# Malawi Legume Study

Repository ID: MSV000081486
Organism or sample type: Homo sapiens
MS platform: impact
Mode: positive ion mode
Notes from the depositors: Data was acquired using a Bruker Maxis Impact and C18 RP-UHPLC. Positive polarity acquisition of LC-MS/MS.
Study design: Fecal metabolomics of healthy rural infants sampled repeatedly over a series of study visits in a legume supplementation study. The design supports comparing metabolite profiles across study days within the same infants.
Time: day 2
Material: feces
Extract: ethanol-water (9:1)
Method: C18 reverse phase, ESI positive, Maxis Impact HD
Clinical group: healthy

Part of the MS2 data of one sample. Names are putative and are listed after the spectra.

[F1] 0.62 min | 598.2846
faint [<10%]	133.137, 187.067, 379.164
moderate [10-50%]	126.057, 138.055 [C7H8NO2+], 186.072 [C3H12N3O6+], 187.146, 205.094, 230.141, 258.130, 276.144 [C12H22NO6+], 367.134 [C13H23N2O10+], 368.135, 437.225, 438.202, 584.251, 598.291
intense [>50%]	144.065 [C6H10NO3+], 204.085, 233.152, 366.140 [C14H24NO10+], 436.223
[F2] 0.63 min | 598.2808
moderate [10-50%]	132.104, 138.056 [C7H8NO2+], 187.078, 203.023, 226.082 [C9H12N3O4+], 234.157, 246.148 [C15H20NO2+], 258.134 [C12H20NO5+], 276.138 [C19H18NO+], 340.114, 367.140, 437.219 [C23H33O8+], 438.192 [C13H32N3O13+], 455.180, 584.252
intense [>50%]	126.055 [C6H8NO2+], 144.065 [C6H10NO3+], 186.076 [C8H12NO4+], 204.086 [C8H14NO5+], 233.152, 366.140 [C14H24NO10+], 436.231
[F3] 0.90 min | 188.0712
faint [<10%]	84.962, 85.969, 114.060, 119.953, 121.998, 130.027, 132.029, 132.082, 143.078, 146.962, 147.989, 156.064, 164.024, 164.944, 170.045, 170.131, 175.123, 178.014
moderate [10-50%]	118.067, 144.082, 146.060 [C9H8NO+ (loss of C2H2O)]
intense [>50%]	188.070 [C11H10NO2+ precursor]
[F4] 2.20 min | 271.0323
faint [<10%]	157.013, 158.009 [C6H8NS2+]
moderate [10-50%]	92.049 [C6H6N+ (piece *c1ccc(N)cc1)], 108.044 [C6H6NO+], 271.031 [C9H11N4O2S2+ precursor]
intense [>50%]	156.012 [C6H6NO2S+ (piece *S(=O)(=O)c1ccc(N)cc1)]
[F5] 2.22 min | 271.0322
faint [<10%]	116.028 [C3H6N3S+], 157.014, 158.007
moderate [10-50%]	92.050 [C6H6N+ (piece *c1ccc(N)cc1)], 108.045 [C6H6NO+]
intense [>50%]	156.011 [C6H6NO2S+ (piece *S(=O)(=O)c1ccc(N)cc1)], 271.032 [C9H11N4O2S2+ precursor]
[F6] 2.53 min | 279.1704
faint [<10%]	95.089, 104.050 [C7H6N+], 121.083, 123.044 [C7H7O2+], 150.063, 154.966, 162.987, 165.089, 183.009, 216.011, 219.094, 231.956, 233.170, 240.072, 243.012, 257.971, 258.024, 259.129
moderate [10-50%]	86.097 [C5H12N+], 162.055 [C9H8NO2+], 279.166
intense [>50%]	120.081 [C8H10N+]
[F7] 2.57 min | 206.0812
faint [<10%]	115.053, 117.058, 119.071, 131.068, 132.080 [C9H10N+ (piece *Cc1c[nH]c2ccccc12)], 133.085, 142.066 [C10H8N+ (loss of CH2O2 + H2O)], 143.074, 144.081 [C10H10N+ (loss of CH2O3)], 161.080, 184.101, 189.073
moderate [10-50%]	118.065 [C8H8N+ (piece *c1c[nH]c2ccccc12)], 130.064 [C9H8N+ indolylmethyl (quinolinium)], 146.062, 160.076 [C10H10NO+ (loss of CH2O2)], 170.060 [C11H8NO+ (loss of 2 H2O)], 188.070 [C11H10NO2+ (loss of H2O)]
intense [>50%]	206.082 [C11H12NO3+ precursor]
[F8] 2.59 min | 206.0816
faint [<10%]	115.054 [C9H7+ (loss of C2H5NO3)], 131.074, 132.079, 142.062, 143.076, 146.031, 147.065, 161.080, 170.038, 170.060 [C11H8NO+ (loss of 2 H2O)]
moderate [10-50%]	118.065 [C8H8N+ (piece *c1c[nH]c2ccccc12)], 144.080 [C10H10N+ (loss of CH2O3)], 146.060 [C9H8NO+ (loss of C2H4O2)], 160.075 [C10H10NO+ (loss of CH2O2)], 188.071 [C11H10NO2+ (loss of H2O)]
intense [>50%]	130.066 [C9H8N+ indolylmethyl (quinolinium)], 206.081 [C11H12NO3+ precursor]
[F9] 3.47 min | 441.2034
faint [<10%]	178.059, 266.157, 291.135 [C15H19N2O4+]
moderate [10-50%]	145.028 [C9H5O2+], 441.202 [C24H29N2O6+ precursor]
intense [>50%]	177.055 [C10H9O3+], 265.156 [C14H21N2O3+]
[F10] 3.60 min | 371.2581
faint [<10%]	133.103, 159.118, 183.116 [C14H15+], 185.130, 194.107, 225.165 [C17H21+], 227.138, 245.131, 252.180, 257.151, 261.162, 280.155, 323.101
moderate [10-50%]	109.104, 145.101 [C11H13+], 157.104, 197.138, 211.149 [C16H19+], 335.237 [C24H31O+ (loss of 2 H2O)], 354.250
intense [>50%]	353.247 [C24H33O2+ (loss of H2O)], 371.258 [C24H35O3+ precursor]
[F11] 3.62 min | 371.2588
faint [<10%]	119.085 [C9H11+], 133.102 [C10H13+], 157.103, 160.135, 169.099, 173.132 [C13H17+], 183.115, 195.119, 211.148 [C16H19+], 215.151, 227.147, 229.161, 237.164 [C18H21+], 245.160, 313.947, 339.716, 353.189
moderate [10-50%]	252.188, 335.234, 354.254
intense [>50%]	353.249 [C24H33O2+ (loss of H2O)], 371.259 [C24H35O3+ precursor]
[F12] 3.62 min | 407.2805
faint [<10%]	285.860
moderate [10-50%]	95.083, 143.089, 145.101 [C11H13+], 155.087 [C12H11+], 159.116 [C12H15+], 161.135, 183.121, 222.108, 245.158, 269.185, 307.253, 325.253 [C23H33O+ (loss of CH6O4)], 335.243, 354.243, 372.257, 385.113, 389.264, 405.233, 407.275 [C24H39O5+ precursor]
intense [>50%]	353.246 [C24H33O2+ (loss of 3 H2O)], 371.257 [C24H35O3+ (loss of 2 H2O)]
[F13] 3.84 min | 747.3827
faint [<10%]	201.163 [C15H21+], 213.170, 241.193, 320.245, 337.250 [C24H33O+], 357.269, 391.285 [C24H39O4+], 392.293, 409.293 [C24H41O5+]
moderate [10-50%]	356.270, 374.279
intense [>50%]	355.265 [C24H35O2+], 373.274 [C24H37O3+]
[F14] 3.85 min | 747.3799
faint [<10%]	337.257 [C17H37O6+], 392.288
moderate [10-50%]	356.267, 374.278, 391.283 [C24H39O4+]
intense [>50%]	355.263 [C24H35O2+], 373.274 [C24H37O3+]
[F15] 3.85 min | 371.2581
faint [<10%]	95.086 [C7H11+], 135.120, 145.100 [C11H13+], 147.118 [C11H15+], 160.117, 177.137, 199.152, 212.149, 227.130, 247.939, 336.112
moderate [10-50%]	159.121, 197.132 [C15H17+], 209.133 [C16H17+], 211.145, 237.162 [C18H21+], 239.140, 335.235 [C24H31O+ (loss of 2 H2O)], 336.235, 354.255
intense [>50%]	353.246 [C24H33O2+ (loss of H2O)], 371.262 [C24H35O3+ precursor]
[F16] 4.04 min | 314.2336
faint [<10%]	85.010, 86.032, 105.035 [C7H5O+], 133.102 [C10H13+], 135.118 [C10H15+], 147.114, 153.127 [C10H17O+], 167.974, 198.971, 215.022, 220.137, 226.036, 244.980, 253.154, 255.159 [C14H23O4+ (loss of C3H9N)], 256.156 [C13H22NO4+ (loss of C4H10)], 282.895, 304.144
moderate [10-50%]	85.028 [C4H5O2+], 149.062, 312.220
intense [>50%]	314.232 [C17H32NO4+ precursor]
[F17] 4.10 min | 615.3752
faint [<10%]	171.117 [C13H15+], 173.135, 189.158, 215.168, 241.199, 253.195 [C19H25+], 255.209 [C19H27+], 385.260 [C21H37O6+], 439.341 [C26H47O5+], 543.336 [C32H47O7+ (loss of H8O4)], 562.347, 580.348
moderate [10-50%]	204.086, 367.299, 404.326, 421.328 [C26H45O4+], 561.329 [C28H49O11+ (loss of C4H6)], 571.264, 579.352 [C32H51O9+ (loss of 2 H2O)]
intense [>50%]	385.310 [C26H41O2+], 386.311, 403.320 [C26H43O3+]
[F18] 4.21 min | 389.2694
faint [<10%]	133.100 [C10H13+], 145.103, 183.117 [C14H15+], 193.122 [C12H17O2+], 195.137 [C12H19O2+], 197.133 [C15H17+], 211.149 [C16H19+], 227.143 [C16H19O+], 235.148, 243.137 [C16H19O2+], 253.158, 271.171 [C18H23O2+], 297.186, 317.228 [C24H29+ (loss of H8O4)], 336.240
moderate [10-50%]	245.154 [C16H21O2+], 335.239 [C24H31O+ (loss of 3 H2O)], 354.251, 372.262
intense [>50%]	353.248 [C24H33O2+ (loss of 2 H2O)], 371.259 [C24H35O3+ (loss of H2O)], 389.269 [C24H37O4+ precursor]
[F19] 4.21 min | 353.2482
faint [<10%]	185.134, 196.126, 197.132 [C15H17+], 225.165 [C17H21+], 272.175
moderate [10-50%]	143.085 [C11H11+], 145.102 [C11H13+], 157.100, 169.100 [C13H13+], 183.118 [C14H15+], 199.147 [C15H19+], 209.134 [C16H17+], 235.148 [C18H19+], 245.154 [C16H21O2+], 246.158, 253.161, 271.169 [C18H23O2+ (loss of C6H10)], 285.185 [C19H25O2+ (loss of C5H8)], 297.187 [C20H25O2+ (loss of C4H8)], 317.230, 335.237 [C24H31O+ (loss of H2O)]
intense [>50%]	353.247 [C24H33O2+ precursor]
[F20] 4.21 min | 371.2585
faint [<10%]	121.102 [C9H13+], 133.099, 157.101 [C12H13+], 159.116 [C12H15+], 169.101 [C13H13+], 170.106, 171.117 [C13H15+], 177.134, 209.129, 211.149 [C16H19+], 223.152, 225.169, 237.163 [C18H21+], 311.199 [C21H27O2+ (loss of C3H8O)], 336.242, 355.268
moderate [10-50%]	197.132 [C15H17+], 317.224 [C24H29+ (loss of 3 H2O)], 335.236 [C24H31O+ (loss of 2 H2O)], 354.254
intense [>50%]	353.248 [C24H33O2+ (loss of H2O)], 371.259 [C24H35O3+ precursor]
[F21] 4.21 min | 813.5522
faint [<10%]	209.133 [C16H17+], 227.146, 253.158 [C18H21O+], 272.171, 297.183 [C20H25O2+], 317.227 [C24H29+], 336.241, 355.262 [C24H35O2+], 407.280 [C24H39O5+], 795.531
moderate [10-50%]	245.155 [C16H21O2+], 271.171 [C18H23O2+], 335.237 [C24H31O+], 354.251, 371.260 [C24H35O3+], 372.261, 390.271, 813.555 [C48H77O10+ precursor]
intense [>50%]	353.249 [C24H33O2+], 389.270 [C24H37O4+]
[F22] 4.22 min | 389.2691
faint [<10%]	133.101 [C10H13+], 145.102 [C11H13+], 157.101 [C12H13+], 193.123 [C12H17O2+], 195.138 [C12H19O2+], 197.132 [C15H17+], 211.148 [C16H19+], 225.163 [C17H21+], 227.144 [C16H19O+], 253.158, 311.201 [C21H27O2+ (loss of C3H10O2)], 317.227 [C24H29+ (loss of H8O4)], 336.241
moderate [10-50%]	245.154 [C16H21O2+], 271.169 [C18H23O2+], 335.237 [C24H31O+ (loss of 3 H2O)], 354.251, 372.262
intense [>50%]	353.248 [C24H33O2+ (loss of 2 H2O)], 371.259 [C24H35O3+ (loss of H2O)], 389.269 [C24H37O4+ precursor]
[F23] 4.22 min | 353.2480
faint [<10%]	171.118 [C13H15+], 183.116 [C14H15+], 197.133 [C15H17+], 285.186 [C19H25O2+ (loss of C5H8)]
moderate [10-50%]	143.085 [C11H11+], 145.102 [C11H13+], 157.101 [C12H13+], 169.102 [C13H13+], 185.134, 199.149 [C15H19+], 209.133 [C16H17+], 225.165 [C17H21+], 227.142 [C16H19O+], 235.148 [C18H19+], 245.153 [C16H21O2+], 246.157, 253.158 [C18H21O+], 271.169 [C18H23O2+ (loss of C6H10)], 297.183 [C20H25O2+ (loss of C4H8)], 317.226 [C24H29+ (loss of 2 H2O)], 335.237 [C24H31O+ (loss of H2O)]
intense [>50%]	353.248 [C24H33O2+ precursor]
[F24] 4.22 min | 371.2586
faint [<10%]	119.087 [C9H11+], 133.101 [C10H13+], 155.086 [C12H11+], 157.100 [C12H13+], 159.119, 173.131 [C13H17+], 193.122 [C12H17O2+], 209.132 [C16H17+], 211.148 [C16H19+], 213.164 [C16H21+], 227.142 [C16H19O+], 237.162, 241.159 [C17H21O+], 245.155 [C16H21O2+], 252.186, 317.228 [C24H29+ (loss of 3 H2O)]
moderate [10-50%]	197.133 [C15H17+], 335.239 [C24H31O+ (loss of 2 H2O)], 336.239, 354.251
intense [>50%]	353.248 [C24H33O2+ (loss of H2O)], 371.258 [C24H35O3+ precursor]
[F25] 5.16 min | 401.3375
faint [<10%]	95.083, 163.145 [C7H19N2O2+], 177.162, 189.159 [C9H21N2O2+], 200.151, 299.130, 399.311
moderate [10-50%]	109.098, 150.136, 161.130, 175.149 [C13H19+], 201.161 [C10H21N2O2+], 203.177 [C10H23N2O2+], 255.207 [C14H27N2O2+], 257.222 [C14H29N2O2+], 283.242 [C21H31+], 285.251, 365.318 [C22H41N2O2+ (loss of 2 H2O)], 384.333, 399.239
intense [>50%]	383.325 [C22H43N2O3+ (loss of H2O)], 401.334 [C22H45N2O4+ precursor]

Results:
F1 (598.2846): C24H44N3O14+; most likely C24H43N3O14 as [M+H]+. No structure assigned.
Candidates for C24H43N3O14 [M+H]+, with the chance of each: CCC(C)C(NC(=O)C(N)C(C)OC1OC(CO)C(O)C(OC2OC(CO)C(O)C(O)C2O)C1NC(C)=O)C(=O)O (in silico): 11%; CC(=O)NC1C(OC(C)C(N)C(=O)NC(CC(C)C)C(=O)O)OC(CO)C(O)C1OC1OC(CO)C(O)C(O)C1O (in silico): 4%; something else: 85%
F2 (598.2808): C24H44N3O14+; most likely C24H43N3O14 as [M+H]+. No structure assigned. Class: Organooxygen compounds. (p = 0.92).
Candidates for C24H43N3O14 [M+H]+, with the chance of each: CCC(C)C(NC(=O)C(N)C(C)OC1OC(CO)C(O)C(OC2OC(CO)C(O)C(O)C2O)C1NC(C)=O)C(=O)O (in silico): 11%; CC(=O)NC1C(OC(C)C(N)C(=O)NC(CC(C)C)C(=O)O)OC(CO)C(O)C1OC1OC(CO)C(O)C(O)C1O (in silico): 4%; something else: 85%
F3 (188.0712): Ion formula C11H10NO2+; adduct and structure open. (p = 0.99)
F4 (271.0323): C9H10N4O2S2, seen as [M+H]+. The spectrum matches sulfamethizole, Cc1nnc(NS(=O)(=O)c2ccc(N)cc2)s1 (MSI level 2). No standard was run, so an isomer is possible.
F5 (271.0322): Neutral formula C9H10N4O2S2 ([M+H]+); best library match sulfamethizole, SMILES Cc1nnc(NS(=O)(=O)c2ccc(N)cc2)s1.
F6 (279.1704): C15H23N2O3+; most likely C15H22N2O3 as [M+H]+. No structure assigned. Class: Carboxylic acids and derivatives. (p = 0.94)
F7 (206.0812): Putatively Indolelactic acid (C11H11NO3, [M+H]+): O=C(O)C(O)Cc1c[nH]c2ccccc12. Belongs to Organoheterocyclic compounds / Indoles and derivatives.
F8 (206.0816): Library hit: Indolelactic acid; C11H11NO3; [M+H]+; O=C(O)C(O)Cc1c[nH]c2ccccc12.
F9 (441.2034): [M+H]+ of C24H28N2O6. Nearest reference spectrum Diferuloyl putrescine, COc1cc(C=CC(=O)NCCCCNC(=O)C=Cc2ccc(O)c(OC)c2)ccc1O; the fit is partial, so an isomer is as likely. Compound class: Phenols.
F10 (371.2581): Ion formula C24H35O3+; adduct and structure open. (p = 0.99)
F11 (371.2588): Ion formula C24H35O3+; adduct and structure open. (p = 0.99)
F12 (407.2805): Ion formula C24H39O5+; adduct and structure open. (p = 1.00).
Candidates for C24H38O5 [M+H]+, with the chance of each: 7-Ketodeoxycholic acid, CC(CCC(=O)O)C1CCC2C3C(=O)CC4CC(O)CCC4(C)C3CC(O)C12C: 7%; 3-alpha-7-beta-12-keto, CC(CCC(=O)O)C1CCC2C3C(O)CC4CC(O)CCC4(C)C3CC(=O)C12C: 4%; 3beta,7alpha,12alpha-Trihydroxychol-5-en-24-oic Acid, CC(CCC(=O)O)C1CCC2C3C(O)C=C4CC(O)CCC4(C)C3CC(O)C12C: 4%; something else: 85%
F13 (747.3827): C36H59O16+; most likely C36H58O16 as [M+H]+. No structure assigned.
Candidates for C36H58O16 [M+H]+, with the chance of each: CC(CCC(=O)O)C1CCC2C3C(O)CC4CC(OC5OC(C(=O)O)C(OC6OC(CO)C(O)C(O)C6O)C(O)C5O)CCC4(C)C3CC(O)C12C (in silico): 9%; CC(CCC(=O)O)C1CCC2C3C(O)CC4CC(OC5OC(C(=O)O)C(O)C(OC6OC(CO)C(O)C(O)C6O)C5O)CCC4(C)C3CC(O)C12C (in silico): 7%; something else: 84%
F14 (747.3799): Ion formula C36H59O16+; adduct and structure open. Class: Steroids and steroid derivatives. (p = 1.00)
F15 (371.2581): Ion formula C24H35O3+; adduct and structure open.
F16 (314.2336): Level 3: CAR 10:1 | C17H31NO4 | [M+H]+. The chain is known only by its carbons and double bonds.
F17 (615.3752): C32H55O11+; most likely C32H54O11 as [M+H]+. No structure assigned. Class: Steroids and steroid derivatives.
F18 (389.2694): Ion formula C24H37O4+; adduct and structure open. Class: Steroids and steroid derivatives.
F19 (353.2482): Ion formula C24H33O2+; adduct and structure open. Class: Steroids and steroid derivatives. Possibly formed in the source.
F20 (371.2585): Ion formula C24H35O3+; adduct and structure open. Class: Steroids and steroid derivatives.
F21 (813.5522): Ion formula C48H77O10+; adduct and structure open. Class: Steroids and steroid derivatives. (p = 1.00)
F22 (389.2691): Ion formula C24H37O4+; adduct and structure open. Class: Steroids and steroid derivatives.
F23 (353.2480): Ion formula C24H33O2+; adduct and structure open. Class: Steroids and steroid derivatives. Possibly formed in the source.
F24 (371.2586): Ion formula C24H35O3+; adduct and structure open.
F25 (401.3375): Tentative composition C22H45N2O4+.
